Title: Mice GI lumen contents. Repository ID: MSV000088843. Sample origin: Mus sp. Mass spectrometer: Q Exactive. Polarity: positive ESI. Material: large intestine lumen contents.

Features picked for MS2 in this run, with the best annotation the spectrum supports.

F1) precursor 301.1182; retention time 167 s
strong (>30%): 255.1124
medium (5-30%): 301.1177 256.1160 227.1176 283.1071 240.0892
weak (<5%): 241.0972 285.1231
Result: Composition C16H17N2O4+; not identified further. Confidence 1.00.
Annotated peaks: 301.1177 C16H17N2O4+ precursor | 283.1071 C16H15N2O3+ (loss of H2O) | 255.1124 C15H15N2O2+ (loss of CH2O2) | 241.0972 C14H13N2O2+ (loss of C2H4O2) | 227.1176 C14H15N2O+ (loss of C2H2O3)

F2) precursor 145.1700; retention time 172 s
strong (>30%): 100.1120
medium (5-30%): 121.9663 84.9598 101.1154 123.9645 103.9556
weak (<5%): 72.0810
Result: Ion C8H21N2+, likely [M+H]+ of C8H20N2; structure open. Likely class: Organonitrogen compounds. Confidence 0.92.
Annotated peaks: 100.1120 C6H14N+ (loss of C2H7N) | 72.0810 C4H10N+ (loss of C4H11N)
Possible structures for C8H20N2 [M+H]+ (probability): N,N'-diethylbutane-1,4-diamine, CCNCCCCNCC: 0.27 | something else: 0.73

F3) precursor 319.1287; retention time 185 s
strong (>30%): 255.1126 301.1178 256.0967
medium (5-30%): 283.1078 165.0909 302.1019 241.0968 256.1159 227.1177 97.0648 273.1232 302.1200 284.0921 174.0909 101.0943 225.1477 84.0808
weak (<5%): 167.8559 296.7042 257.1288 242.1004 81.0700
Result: Ion C16H19N2O5+, likely [M+H]+ of C16H18N2O5; structure open. Confidence 0.85.
Annotated peaks: 302.1019 C16H16NO5+ (loss of NH3) | 301.1178 C16H17N2O4+ (loss of H2O) | 284.0921 C16H14NO4+ (loss of H2O + NH3) | 283.1078 C16H15N2O3+ (loss of 2 H2O) | 273.1232 C15H17N2O3+ (loss of CH2O2) | 257.1288 C15H17N2O2+ (loss of CH2O3) | 256.0967 C15H14NO3+ (loss of CH5NO2) | 255.1126 C15H15N2O2+ (loss of CH2O2 + H2O) | 241.0968 C14H13N2O2+ (loss of C2H6O3) | 227.1177 C14H15N2O+ (loss of C2H4O4) | 174.0909 C11H12NO+ | 165.0909 C10H13O2+ | 97.0648 C6H9O+ | 84.0808 C5H10N+ | 81.0700 C6H9+
Possible structures for C16H18N2O5 [M+H]+ (probability): C=CC1=C(C)C(=O)NC1=CC1(O)NC(=O)C(CCC(=O)O)=C1C: 0.16 | C=CC1=C(C)C(=O)NC1(O)C=C1NC(=O)C(CCC(=O)O)=C1C: 0.15 | C=CC1=C(C)C(O)(C=C2NC(=O)C(CCC(=O)O)=C2C)NC1=O: 0.12 | C=CC1=C(C)C(=CC2(O)NC(=O)C(CCC(=O)O)=C2C)NC1=O: 0.12 | something else: 0.45

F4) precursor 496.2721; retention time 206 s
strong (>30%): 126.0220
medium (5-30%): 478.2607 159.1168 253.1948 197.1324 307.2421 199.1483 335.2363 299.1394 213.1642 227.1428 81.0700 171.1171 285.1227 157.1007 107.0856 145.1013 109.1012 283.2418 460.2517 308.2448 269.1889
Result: Composition C26H42NO6S+; not identified further. Likely class: Steroids and steroid derivatives. Confidence 0.99.
Annotated peaks: 478.2607 C26H40NO5S+ (loss of H2O) | 460.2517 C26H38NO4S+ (loss of 2 H2O) | 335.2363 C24H31O+ | 307.2421 C23H31+ | 283.2418 C21H31+ | 253.1948 C19H25+ | 227.1428 C16H19O+ | 213.1642 C16H21+ | 199.1483 C15H19+ | 197.1324 C15H17+ | 171.1171 C13H15+ | 159.1168 C12H15+ | 157.1007 C12H13+ | 145.1013 C11H13+ | 126.0220 C2H8NO3S+ | 109.1012 C8H13+ | 107.0856 C8H11+ | 81.0700 C6H9+

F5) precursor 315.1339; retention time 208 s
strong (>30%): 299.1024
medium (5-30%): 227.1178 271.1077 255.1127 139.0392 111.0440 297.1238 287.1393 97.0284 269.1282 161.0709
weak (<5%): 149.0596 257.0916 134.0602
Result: Composition C17H19N2O4+; not identified further. Confidence 0.99.
Annotated peaks: 299.1024 C16H15N2O4+ (loss of CH4) | 297.1238 C17H17N2O3+ (loss of H2O) | 287.1393 C16H19N2O3+ (loss of CO) | 271.1077 C15H15N2O3+ (loss of C2H4O) | 269.1282 C16H17N2O2+ (loss of CH2O2) | 257.0916 C14H13N2O3+ (loss of C3H6O) | 255.1127 C15H15N2O2+ (loss of C2H4O2) | 227.1178 C14H15N2O+ (loss of C3H4O3) | 161.0709 C9H9N2O+ | 149.0596 C9H9O2+ | 139.0392 C7H7O3+ | 134.0602 C8H8NO+ | 111.0440 C6H7O2+ | 97.0284 C5H5O2+

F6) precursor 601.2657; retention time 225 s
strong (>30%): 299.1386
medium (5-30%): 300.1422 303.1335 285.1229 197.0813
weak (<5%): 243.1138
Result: Composition C33H37N4O7+; not identified further. Likely class: Tetrapyrroles and derivatives. Confidence 0.95.
Annotated peaks: 303.1335 C16H19N2O4+ | 299.1386 C17H19N2O3+ | 285.1229 C16H17N2O3+

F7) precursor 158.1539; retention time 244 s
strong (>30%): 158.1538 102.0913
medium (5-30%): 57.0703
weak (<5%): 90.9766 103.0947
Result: Ion C9H20NO+, likely [M+H]+ of C9H19NO; structure open. Confidence 0.96.
Annotated peaks: 158.1538 C9H20NO+ precursor | 102.0913 C5H12NO+ (loss of C4H8) | 57.0703 C4H9+

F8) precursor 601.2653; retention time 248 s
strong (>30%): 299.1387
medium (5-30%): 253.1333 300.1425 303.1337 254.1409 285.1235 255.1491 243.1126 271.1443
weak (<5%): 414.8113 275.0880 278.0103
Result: Ion C33H37N4O7+, likely [M+H]+ of C33H36N4O7; structure open. Likely class: Tetrapyrroles and derivatives. Confidence 0.90.
Annotated peaks: 303.1337 C16H19N2O4+ | 299.1387 C17H19N2O3+ | 285.1235 C16H17N2O3+ | 275.0880 C10H15N2O7+ | 271.1443 C16H19N2O2+ | 255.1491 C16H19N2O+ | 254.1409 C16H18N2O+• | 253.1333 C16H17N2O+ | 243.1126 C14H15N2O2+

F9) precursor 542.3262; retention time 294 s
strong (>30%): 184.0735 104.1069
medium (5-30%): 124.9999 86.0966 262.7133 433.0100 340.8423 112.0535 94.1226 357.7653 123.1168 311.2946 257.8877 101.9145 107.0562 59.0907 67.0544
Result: [M+H]+ of LPC 20:5, C28H48NO7P (rule-based lipid annotation).
Annotated peaks: 311.2946 C20H39O2+ | 184.0735 C5H15NO4P+ | 124.9999 C2H6O4P+ | 123.1168 C9H15+ | 104.1069 C5H14NO+ | 86.0966 C5H12N+ | 67.0544 C5H7+

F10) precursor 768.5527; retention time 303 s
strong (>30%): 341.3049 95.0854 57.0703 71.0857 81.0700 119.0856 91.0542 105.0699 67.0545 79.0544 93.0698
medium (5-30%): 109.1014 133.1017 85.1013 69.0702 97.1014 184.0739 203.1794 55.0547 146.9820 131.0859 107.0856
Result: Composition C43H79NO8P+; not identified further. Likely class: Glycerophospholipids. Confidence 0.97.
Annotated peaks: 341.3049 C21H41O3+ | 203.1794 C15H23+ | 184.0739 C5H15NO4P+ | 133.1017 C10H13+ | 131.0859 C10H11+ | 119.0856 C9H11+ | 109.1014 C8H13+ | 107.0856 C8H11+ | 105.0699 C8H9+ | 97.1014 C7H13+ | 95.0854 C7H11+ | 93.0698 C7H9+ | 91.0542 C7H7+ | 85.1013 C6H13+ | 81.0700 C6H9+ | 79.0544 C6H7+ | 71.0857 C5H11+ | 69.0702 C5H9+ | 67.0545 C5H7+ | 57.0703 C4H9+ | 55.0547 C4H7+

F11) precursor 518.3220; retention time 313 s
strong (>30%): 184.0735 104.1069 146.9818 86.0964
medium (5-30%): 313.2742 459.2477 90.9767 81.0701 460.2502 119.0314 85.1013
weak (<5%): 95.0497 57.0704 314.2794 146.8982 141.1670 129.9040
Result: Composition C24H50NNaO7P+; not identified further. Likely class: Glycerophospholipids. Confidence 1.00.
Annotated peaks: 459.2477 C21H41NaO7P+ (loss of C3H9N) | 313.2742 C19H37O3+ | 146.9818 C2H5NaO4P+ | 104.1069 C5H14NO+ | 95.0497 C6H7O+ | 86.0964 C5H12N+ | 85.1013 C6H13+ | 81.0701 C6H9+ | 57.0704 C4H9+

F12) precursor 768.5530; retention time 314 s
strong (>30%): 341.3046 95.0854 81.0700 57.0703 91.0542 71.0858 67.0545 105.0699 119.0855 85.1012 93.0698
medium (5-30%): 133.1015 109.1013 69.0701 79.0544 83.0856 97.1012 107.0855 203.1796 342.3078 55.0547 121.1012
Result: Composition C43H79NO8P+; not identified further. Likely class: Glycerophospholipids. Confidence 0.97.
Annotated peaks: 341.3046 C21H41O3+ | 203.1796 C15H23+ | 133.1015 C10H13+ | 121.1012 C9H13+ | 119.0855 C9H11+ | 109.1013 C8H13+ | 107.0855 C8H11+ | 105.0699 C8H9+ | 97.1012 C7H13+ | 95.0854 C7H11+ | 93.0698 C7H9+ | 91.0542 C7H7+ | 85.1012 C6H13+ | 83.0856 C6H11+ | 81.0700 C6H9+ | 79.0544 C6H7+ | 71.0858 C5H11+ | 69.0701 C5H9+ | 67.0545 C5H7+ | 57.0703 C4H9+ | 55.0547 C4H7+

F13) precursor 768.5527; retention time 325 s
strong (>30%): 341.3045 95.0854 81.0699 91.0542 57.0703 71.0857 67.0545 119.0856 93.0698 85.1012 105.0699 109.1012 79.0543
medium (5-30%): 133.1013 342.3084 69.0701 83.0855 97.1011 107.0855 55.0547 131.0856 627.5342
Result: Composition C43H79NO8P+; not identified further. Likely class: Glycerophospholipids. Confidence 0.97.
Annotated peaks: 627.5342 C41H71O4+ | 341.3045 C21H41O3+ | 133.1013 C10H13+ | 131.0856 C10H11+ | 119.0856 C9H11+ | 109.1012 C8H13+ | 107.0855 C8H11+ | 105.0699 C8H9+ | 97.1011 C7H13+ | 95.0854 C7H11+ | 93.0698 C7H9+ | 91.0542 C7H7+ | 85.1012 C6H13+ | 83.0855 C6H11+ | 81.0699 C6H9+ | 79.0543 C6H7+ | 71.0857 C5H11+ | 69.0701 C5H9+ | 67.0545 C5H7+ | 57.0703 C4H9+ | 55.0547 C4H7+

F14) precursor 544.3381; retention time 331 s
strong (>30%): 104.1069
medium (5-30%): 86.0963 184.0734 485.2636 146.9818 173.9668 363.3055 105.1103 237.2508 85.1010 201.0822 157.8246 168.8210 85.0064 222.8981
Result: Ion C26H52NNaO7P+, likely [M+Na]+ of C26H52NO7P; structure open. Likely class: Glycerophospholipids. Confidence 0.95.
Annotated peaks: 485.2636 C23H43NaO7P+ (loss of C3H9N) | 146.9818 C2H5NaO4P+ | 104.1069 C5H14NO+ | 86.0963 C5H12N+ | 85.1010 C6H13+

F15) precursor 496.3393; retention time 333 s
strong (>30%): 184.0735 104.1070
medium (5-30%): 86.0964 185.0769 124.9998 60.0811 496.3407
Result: Level 3: LPC 16:0 | C24H50NO7P | [M+H]+.
Annotated peaks: 496.3407 C24H51NO7P+ precursor | 184.0735 C5H15NO4P+ | 124.9998 C2H6O4P+ | 104.1070 C5H14NO+ | 86.0964 C5H12N+ | 60.0811 C3H10N+

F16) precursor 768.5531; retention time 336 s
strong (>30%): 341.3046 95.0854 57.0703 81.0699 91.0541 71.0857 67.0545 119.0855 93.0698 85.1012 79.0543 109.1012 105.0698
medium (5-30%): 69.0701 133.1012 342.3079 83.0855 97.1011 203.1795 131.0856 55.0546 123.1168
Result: Composition C43H79NO8P+; not identified further. Likely class: Glycerophospholipids. Confidence 0.97.
Annotated peaks: 341.3046 C21H41O3+ | 203.1795 C15H23+ | 133.1012 C10H13+ | 131.0856 C10H11+ | 123.1168 C9H15+ | 119.0855 C9H11+ | 109.1012 C8H13+ | 105.0698 C8H9+ | 97.1011 C7H13+ | 95.0854 C7H11+ | 93.0698 C7H9+ | 91.0541 C7H7+ | 85.1012 C6H13+ | 83.0855 C6H11+ | 81.0699 C6H9+ | 79.0543 C6H7+ | 71.0857 C5H11+ | 69.0701 C5H9+ | 67.0545 C5H7+ | 57.0703 C4H9+ | 55.0546 C4H7+

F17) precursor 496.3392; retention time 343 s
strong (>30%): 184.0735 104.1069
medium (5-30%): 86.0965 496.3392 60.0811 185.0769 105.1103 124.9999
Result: Fragments are those of a lysophosphatidylcholine. Mass fits LPC 16:0, C24H50NO7P, as [M+H]+.
Annotated peaks: 496.3392 C24H51NO7P+ precursor | 184.0735 C5H15NO4P+ | 124.9999 C2H6O4P+ | 104.1069 C5H14NO+ | 86.0965 C5H12N+ | 60.0811 C3H10N+

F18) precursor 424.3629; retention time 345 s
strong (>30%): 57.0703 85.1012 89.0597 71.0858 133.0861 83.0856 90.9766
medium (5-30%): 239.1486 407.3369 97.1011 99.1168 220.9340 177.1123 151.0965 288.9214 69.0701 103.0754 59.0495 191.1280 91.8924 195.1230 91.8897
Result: Ion C22H50NO6+, likely [M+NH4]+ of C22H46O6; structure open. Likely class: Organooxygen compounds. Confidence 0.91.
Annotated peaks: 407.3369 C22H47O6+ (loss of NH3) | 239.1486 C10H23O6+ | 195.1230 C8H19O5+ | 191.1280 C9H19O4+ | 151.0965 C6H15O4+ | 103.0754 C5H11O2+ | 99.1168 C7H15+ | 97.1011 C7H13+ | 85.1012 C6H13+ | 83.0856 C6H11+ | 71.0858 C5H11+ | 69.0701 C5H9+ | 59.0495 C3H7O+ | 57.0703 C4H9+

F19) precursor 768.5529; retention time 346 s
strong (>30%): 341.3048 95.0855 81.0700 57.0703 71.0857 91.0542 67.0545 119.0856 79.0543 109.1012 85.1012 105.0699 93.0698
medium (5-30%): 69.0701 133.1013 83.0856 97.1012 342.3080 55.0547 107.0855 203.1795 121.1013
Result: Composition C43H79NO8P+; not identified further. Likely class: Glycerophospholipids. Confidence 0.97.
Annotated peaks: 341.3048 C21H41O3+ | 203.1795 C15H23+ | 133.1013 C10H13+ | 121.1013 C9H13+ | 119.0856 C9H11+ | 109.1012 C8H13+ | 107.0855 C8H11+ | 105.0699 C8H9+ | 97.1012 C7H13+ | 95.0855 C7H11+ | 93.0698 C7H9+ | 91.0542 C7H7+ | 85.1012 C6H13+ | 83.0856 C6H11+ | 81.0700 C6H9+ | 79.0543 C6H7+ | 71.0857 C5H11+ | 69.0701 C5H9+ | 67.0545 C5H7+ | 57.0703 C4H9+ | 55.0547 C4H7+

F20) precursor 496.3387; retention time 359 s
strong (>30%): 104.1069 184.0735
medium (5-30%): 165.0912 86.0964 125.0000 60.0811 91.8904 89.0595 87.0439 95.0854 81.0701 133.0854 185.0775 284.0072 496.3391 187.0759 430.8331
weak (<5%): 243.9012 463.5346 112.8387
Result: Fragments are those of a lysophosphatidylcholine. Mass fits LPC 16:0, C24H50NO7P, as [M+H]+. Branching and the place of the chain on the backbone are not determined.
Annotated peaks: 496.3391 C24H51NO7P+ precursor | 187.0759 C12H11O2+ | 184.0735 C5H15NO4P+ | 165.0912 C10H13O2+ | 125.0000 C2H6O4P+ | 104.1069 C5H14NO+ | 95.0854 C7H11+ | 87.0439 C4H7O2+ | 86.0964 C5H12N+ | 81.0701 C6H9+ | 60.0811 C3H10N+

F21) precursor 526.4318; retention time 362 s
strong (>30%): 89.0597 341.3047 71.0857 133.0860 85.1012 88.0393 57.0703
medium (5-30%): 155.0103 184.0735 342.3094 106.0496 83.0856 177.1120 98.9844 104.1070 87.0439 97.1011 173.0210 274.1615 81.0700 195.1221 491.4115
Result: Composition C27H60NO8+; not identified further. Likely class: Organooxygen compounds. Confidence 0.93.
Annotated peaks: 195.1221 C8H19O5+ | 184.0735 C9H12O4+• | 97.1011 C7H13+ | 87.0439 C4H7O2+ | 85.1012 C6H13+ | 83.0856 C6H11+ | 81.0700 C6H9+ | 71.0857 C5H11+ | 57.0703 C4H9+

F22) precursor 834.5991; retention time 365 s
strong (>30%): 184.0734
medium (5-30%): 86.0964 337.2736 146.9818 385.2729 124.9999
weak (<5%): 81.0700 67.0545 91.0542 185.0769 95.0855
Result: [M+H]+ of PC 40:6, C48H84NO8P. Confidence 0.94.
Annotated peaks: 385.2729 C25H37O3+ | 337.2736 C21H37O3+ | 184.0734 C5H15NO4P+ | 124.9999 C2H6O4P+ | 95.0855 C7H11+ | 91.0542 C7H7+ | 86.0964 C5H12N+ | 81.0700 C6H9+ | 67.0545 C5H7+

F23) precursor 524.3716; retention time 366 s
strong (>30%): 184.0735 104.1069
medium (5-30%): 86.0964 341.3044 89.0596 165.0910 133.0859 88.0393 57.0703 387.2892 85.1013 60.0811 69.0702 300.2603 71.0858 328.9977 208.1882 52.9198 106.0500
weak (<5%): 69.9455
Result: Lipid: LPC 18:0 (C26H54NO7P, [M+H]+).
Annotated peaks: 387.2892 C25H39O3+ | 341.3044 C21H41O3+ | 184.0735 C5H15NO4P+ | 165.0910 C10H13O2+ | 106.0500 C3H8NO3+ | 104.1069 C5H14NO+ | 88.0393 C3H6NO2+ | 86.0964 C5H12N+ | 85.1013 C6H13+ | 71.0858 C5H11+ | 69.0702 C5H9+ | 60.0811 C3H10N+ | 57.0703 C4H9+

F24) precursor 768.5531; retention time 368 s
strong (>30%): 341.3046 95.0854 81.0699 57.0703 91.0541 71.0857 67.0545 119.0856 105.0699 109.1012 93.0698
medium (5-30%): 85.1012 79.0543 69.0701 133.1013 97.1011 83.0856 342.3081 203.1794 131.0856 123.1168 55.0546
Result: Composition C43H79NO8P+; not identified further. Likely class: Glycerophospholipids. Confidence 0.97.
Annotated peaks: 341.3046 C21H41O3+ | 203.1794 C15H23+ | 133.1013 C10H13+ | 131.0856 C10H11+ | 123.1168 C9H15+ | 119.0856 C9H11+ | 109.1012 C8H13+ | 105.0699 C8H9+ | 97.1011 C7H13+ | 95.0854 C7H11+ | 93.0698 C7H9+ | 91.0541 C7H7+ | 85.1012 C6H13+ | 83.0856 C6H11+ | 81.0699 C6H9+ | 79.0543 C6H7+ | 71.0857 C5H11+ | 69.0701 C5H9+ | 67.0545 C5H7+ | 57.0703 C4H9+ | 55.0546 C4H7+

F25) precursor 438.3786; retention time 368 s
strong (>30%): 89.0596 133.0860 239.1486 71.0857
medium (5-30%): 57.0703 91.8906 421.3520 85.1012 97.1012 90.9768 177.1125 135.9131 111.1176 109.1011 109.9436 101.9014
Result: Ion C23H52NO6+, likely [M+NH4]+ of C23H48O6; structure open. Likely class: Organooxygen compounds. Confidence 0.97.
Annotated peaks: 421.3520 C23H49O6+ (loss of NH3) | 239.1486 C10H23O6+ | 111.1176 C8H15+ | 109.1011 C8H13+ | 97.1012 C7H13+ | 85.1012 C6H13+ | 71.0857 C5H11+ | 57.0703 C4H9+
Possible structures for C23H48O6 [M+NH4]+ (probability): 2-[2-[2-[2-(2-tridecoxyethoxy)ethoxy]ethoxy]ethoxy]ethanol, CCCCCCCCCCCCCOCCOCCOCCOCCOCCO: 0.30 | something else: 0.70
